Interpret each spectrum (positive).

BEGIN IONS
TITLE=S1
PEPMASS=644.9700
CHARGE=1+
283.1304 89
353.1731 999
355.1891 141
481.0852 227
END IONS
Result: Not annotated. Elutes at 605 s.

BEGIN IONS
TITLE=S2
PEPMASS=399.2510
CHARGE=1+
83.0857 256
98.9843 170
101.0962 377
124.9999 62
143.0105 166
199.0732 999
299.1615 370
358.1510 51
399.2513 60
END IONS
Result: Neutral formula C18H39O7P ([M+H]+); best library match Tri(butoxyethyl)phosphate, SMILES CCCCOCCOP(=O)(OCCOCCCC)OCCOCCCC. Belongs to Organic phosphoric acids and derivatives. Elutes at 625 s.
Peaks: 399.2513: precursor; 299.1615: C12H28O6P+ from *OP(=O)(OCCOCCCC)OCCOCCCC; 199.0732: C6H16O5P+; 143.0105: C2H8O5P+; 124.9999: C2H6O4P+; 101.0962: C6H13O+ from *CCOCCCC; 98.9843: H4O4P+; 83.0857: C6H11+

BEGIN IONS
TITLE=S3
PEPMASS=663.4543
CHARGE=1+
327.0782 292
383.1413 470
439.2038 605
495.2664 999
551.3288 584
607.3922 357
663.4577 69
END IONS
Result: Putatively Tris(2,4-di-tert-butylphenyl)phosphate (C42H63O4P, [M+H]+): CC(C)(C)c1ccc(OP(=O)(Oc2ccc(C(C)(C)C)cc2C(C)(C)C)Oc2ccc(C(C)(C)C)cc2C(C)(C)C)c(C(C)(C)C)c1. Belongs to Organic acids and derivatives > Organic phosphoric acids and derivatives. Elutes at 690 s.
Peaks: 663.4577: precursor; 607.3922: C38H56O4P+ loss of C4H8; 551.3288: C34H48O4P+; 495.2664: C30H40O4P+; 439.2038: C26H32O4P+; 383.1413: C22H24O4P+

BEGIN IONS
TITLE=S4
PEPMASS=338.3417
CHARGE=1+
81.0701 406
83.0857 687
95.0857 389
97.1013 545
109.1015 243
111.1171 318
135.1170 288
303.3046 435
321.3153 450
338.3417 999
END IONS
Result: C22H43NO, [M+H]+, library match (level 2). SMILES C(CCCCCCCCCCCCCN)CC(=O)C1CCCCC1 Alternative with the same formula: FA 22:1 amide. Elutes at 687 s.
Peaks: 338.3417: precursor; 321.3153: C22H41O+ loss of NH3; 303.3046: C22H39+ loss of H2O + NH3; 135.1170: C10H15+; 111.1171: C8H15+; 109.1015: C8H13+; 97.1013: C7H13+; 95.0857: C7H11+; 83.0857: C6H11+; 81.0701: C6H9+

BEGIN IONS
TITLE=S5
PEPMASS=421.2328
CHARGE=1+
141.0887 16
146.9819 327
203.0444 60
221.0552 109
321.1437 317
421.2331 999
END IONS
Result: Putatively Tri(butoxyethyl)phosphate (C18H39O7P, [M+Na]+): CCCCOCCOP(=O)(OCCOCCCC)OCCOCCCC. Compound class: Organic acids and derivatives > Organic phosphoric acids and derivatives. Elutes at 626 s.
Peaks: 421.2331: precursor; 321.1437: C12H27NaO6P+; 221.0552: C6H15NaO5P+; 203.0444: C6H13NaO4P+; 146.9819: C2H5NaO4P+; 141.0887: C6H14NaO2+

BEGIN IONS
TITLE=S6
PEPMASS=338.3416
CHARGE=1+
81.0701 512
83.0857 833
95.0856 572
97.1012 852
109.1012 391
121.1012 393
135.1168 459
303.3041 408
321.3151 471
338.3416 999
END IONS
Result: FA 22:1 amide, C22H43NO, [M+H]+ (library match). The chain is known only by its carbons and double bonds. (fatty acid amide). Elutes at 740 s.
Peaks: 338.3416: precursor; 321.3151: C22H41O+ loss of NH3; 303.3041: C22H39+ loss of H2O + NH3; 135.1168: C10H15+; 121.1012: C9H13+; 109.1012: C8H13+; 97.1012: C7H13+; 95.0856: C7H11+; 83.0857: C6H11+; 81.0701: C6H9+

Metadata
Species: Pseudo-nitzschia multiseries
Instrument: Q-Exactive
Material: culture dissolved organic matter
Extract: filtered (DOM)
Title: Pseudonitzschia Metabolomes
